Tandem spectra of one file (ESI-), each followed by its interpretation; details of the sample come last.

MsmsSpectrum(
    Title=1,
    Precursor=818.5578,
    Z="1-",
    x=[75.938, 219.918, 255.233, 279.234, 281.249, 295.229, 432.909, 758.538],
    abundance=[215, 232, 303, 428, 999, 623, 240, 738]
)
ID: [M+HCOO]- of PC 34:2;O, C42H80NO9P. RT 7.1 min. Collision energy 25.
Annotated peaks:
  m/z 758.538 C41H77NO9P-
  m/z 295.229 C18H31O3-
  m/z 281.249 C18H33O2-
  m/z 279.234 C18H31O2-
  m/z 255.233 C16H31O2-

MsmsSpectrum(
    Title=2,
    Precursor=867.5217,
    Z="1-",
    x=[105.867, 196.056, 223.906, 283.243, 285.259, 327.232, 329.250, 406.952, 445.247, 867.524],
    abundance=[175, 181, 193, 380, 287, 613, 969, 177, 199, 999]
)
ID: C50H76O10P-; most likely C50H77O10P as [M-H]-. No structure assigned. RT 7.1 min. Collision energy 25.
Annotated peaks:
  m/z 867.524 precursor
  m/z 329.250 C22H33O2-
  m/z 327.232 C15H36O5P-
  m/z 285.259 C21H33-

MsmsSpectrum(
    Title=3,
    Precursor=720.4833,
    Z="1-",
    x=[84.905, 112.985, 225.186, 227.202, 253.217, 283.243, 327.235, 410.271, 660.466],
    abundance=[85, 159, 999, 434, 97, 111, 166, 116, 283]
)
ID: Head-group and chain ions give phosphatidylcholine: PC 14:0_14:1, C36H70NO8P, [M+HCOO]-. Chain lengths come from the fragments; sn-positions and double-bond positions are open. RT 7.2 min. Collision energy 25.
Annotated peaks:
  m/z 283.243 C21H31-
  m/z 227.202 C14H27O2-
  m/z 225.186 C14H25O2-

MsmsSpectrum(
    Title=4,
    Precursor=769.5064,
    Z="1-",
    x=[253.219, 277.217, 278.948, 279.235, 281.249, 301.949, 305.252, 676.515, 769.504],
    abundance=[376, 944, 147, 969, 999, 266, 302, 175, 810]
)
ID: C42H74O10P-; most likely C42H75O10P as [M-H]-. No structure assigned. Class: Glycerophospholipids. RT 7.4 min. Collision energy 25.
Annotated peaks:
  m/z 769.504 precursor
  m/z 281.249 C18H33O2-
  m/z 279.235 C18H31O2-
  m/z 277.217 C18H29O2-
  m/z 253.219 C16H29O2-

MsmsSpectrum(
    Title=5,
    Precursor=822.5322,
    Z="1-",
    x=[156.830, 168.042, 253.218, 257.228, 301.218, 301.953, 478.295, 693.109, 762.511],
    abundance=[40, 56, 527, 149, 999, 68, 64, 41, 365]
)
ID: Lipid: PC 16:1_20:5 (C44H76NO8P, [M+HCOO]-). RT 7.5 min. Collision energy 25.
Annotated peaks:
  m/z 762.511 C43H73NO8P-
  m/z 478.295 C23H45NO7P-
  m/z 301.218 C20H29O2-
  m/z 257.228 C19H29-
  m/z 253.218 C16H29O2-

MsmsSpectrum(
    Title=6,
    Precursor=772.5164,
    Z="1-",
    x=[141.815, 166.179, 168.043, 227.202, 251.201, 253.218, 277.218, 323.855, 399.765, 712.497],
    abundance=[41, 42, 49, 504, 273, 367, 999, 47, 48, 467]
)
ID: Fragments are those of a phosphatidylcholine. Mass fits PC 32:3, C40H74NO8P, as [M+HCOO]-. RT 7.5 min. Collision energy 25.
Annotated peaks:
  m/z 277.218 C18H29O2-
  m/z 253.218 C16H29O2-
  m/z 251.201 C16H27O2-
  m/z 227.202 C14H27O2-
  m/z 168.043 C4H11NO4P-

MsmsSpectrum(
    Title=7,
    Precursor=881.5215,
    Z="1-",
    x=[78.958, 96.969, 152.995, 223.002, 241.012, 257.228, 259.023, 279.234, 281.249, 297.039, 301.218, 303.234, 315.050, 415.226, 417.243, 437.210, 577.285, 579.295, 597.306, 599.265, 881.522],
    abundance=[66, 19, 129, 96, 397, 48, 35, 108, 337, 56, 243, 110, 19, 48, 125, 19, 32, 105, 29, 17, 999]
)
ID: [M-H]- of PI 38:6, C47H79O13P (rule-based lipid annotation). Only the total of carbons and double bonds is known. RT 7.5 min. Collision energy 25.
Annotated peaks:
  m/z 881.522 precursor
  m/z 599.265 C29H44O11P-
  m/z 597.306 C27H50O12P-
  m/z 579.295 C27H48O11P-
  m/z 437.210 C23H34O6P-
  m/z 417.243 C21H38O6P-
  m/z 415.226 C21H36O6P-
  m/z 315.050 C9H16O10P-
  m/z 303.234 C20H31O2-
  m/z 301.218 C20H29O2-
  m/z 297.039 C9H14O9P-
  m/z 281.249 C18H33O2-
  m/z 279.234 C18H31O2-
  m/z 259.023 C6H12O9P-
  m/z 257.228 C19H29-
  m/z 241.012 C6H10O8P-
  m/z 223.002 C6H8O7P-
  m/z 152.995 C3H6O5P-

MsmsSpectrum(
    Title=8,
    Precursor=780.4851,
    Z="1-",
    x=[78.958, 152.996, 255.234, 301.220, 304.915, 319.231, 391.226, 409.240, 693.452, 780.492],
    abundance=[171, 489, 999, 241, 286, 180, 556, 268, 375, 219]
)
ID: Lipid: PS 16:0_20:5 (C42H72NO10P, [M-H]-). RT 7.5 min. Collision energy 25.
Annotated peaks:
  m/z 780.492 precursor
  m/z 693.452 C39H66O8P-
  m/z 409.240 C26H33O4-
  m/z 391.226 C19H36O6P-
  m/z 319.231 C23H29N-•
  m/z 255.234 C16H31O2-
  m/z 152.996 C3H6O5P-

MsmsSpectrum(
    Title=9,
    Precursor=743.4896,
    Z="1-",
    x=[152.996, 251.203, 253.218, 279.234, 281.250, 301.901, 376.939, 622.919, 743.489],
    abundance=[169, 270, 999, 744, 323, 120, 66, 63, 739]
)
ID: PG 34:3, C40H73O10P, [M-H]-; phosphatidylglycerol (or its isomer BMP) by its class-specific fragments. RT 7.6 min. Collision energy 25.
Annotated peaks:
  m/z 743.489 precursor
  m/z 281.250 C18H33O2-
  m/z 279.234 C18H31O2-
  m/z 253.218 C16H29O2-
  m/z 251.203 C16H27O2-
  m/z 152.996 C3H6O5P-

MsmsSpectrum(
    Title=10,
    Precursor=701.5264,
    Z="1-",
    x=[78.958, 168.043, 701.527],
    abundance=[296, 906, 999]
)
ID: Ion formula C38H74N2O7P-; adduct and structure open. Another ion of the same compound would help confirm this. RT 7.6 min. Collision energy 25.
Annotated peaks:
  m/z 701.527 precursor
  m/z 168.043 C4H11NO4P-

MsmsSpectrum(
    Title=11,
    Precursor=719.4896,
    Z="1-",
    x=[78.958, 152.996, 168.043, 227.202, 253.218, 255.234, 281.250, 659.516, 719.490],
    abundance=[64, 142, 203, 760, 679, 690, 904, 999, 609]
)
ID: PG 32:1, C38H73O10P, [M-H]-; phosphatidylglycerol (or its isomer BMP) by its class-specific fragments. Sum composition; the individual chains are not resolved. RT 7.7 min. Collision energy 25.
Annotated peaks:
  m/z 719.490 precursor
  m/z 281.250 C18H33O2-
  m/z 255.234 C16H31O2-
  m/z 253.218 C16H29O2-
  m/z 227.202 C14H27O2-
  m/z 168.043 C8H8O4-•
  m/z 152.996 C3H6O5P-

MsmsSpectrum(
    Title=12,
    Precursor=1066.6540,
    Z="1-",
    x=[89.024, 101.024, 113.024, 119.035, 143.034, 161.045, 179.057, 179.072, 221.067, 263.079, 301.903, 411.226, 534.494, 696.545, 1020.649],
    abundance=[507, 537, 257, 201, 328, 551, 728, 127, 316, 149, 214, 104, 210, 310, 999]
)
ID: Ion formula C53H96NO20-; adduct and structure open. RT 7.8 min. Collision energy 25.
Annotated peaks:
  m/z 1020.649 C52H94NO18-
  m/z 696.545 C40H74NO8-
  m/z 411.226 C18H35O10-
  m/z 221.067 C8H13O7-
  m/z 179.072 C10H11O3-
  m/z 179.057 C6H11O6-
  m/z 161.045 C6H9O5-
  m/z 143.034 C6H7O4-
  m/z 119.035 C4H7O4-
  m/z 113.024 C5H5O3-
  m/z 101.024 C4H5O3-

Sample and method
Sample origin: Homo sapiens
Instrument: ABI Sciex 6600 TripleTOF
Genotype: circLARP2 knockout
Material: Cultured cells
Strain: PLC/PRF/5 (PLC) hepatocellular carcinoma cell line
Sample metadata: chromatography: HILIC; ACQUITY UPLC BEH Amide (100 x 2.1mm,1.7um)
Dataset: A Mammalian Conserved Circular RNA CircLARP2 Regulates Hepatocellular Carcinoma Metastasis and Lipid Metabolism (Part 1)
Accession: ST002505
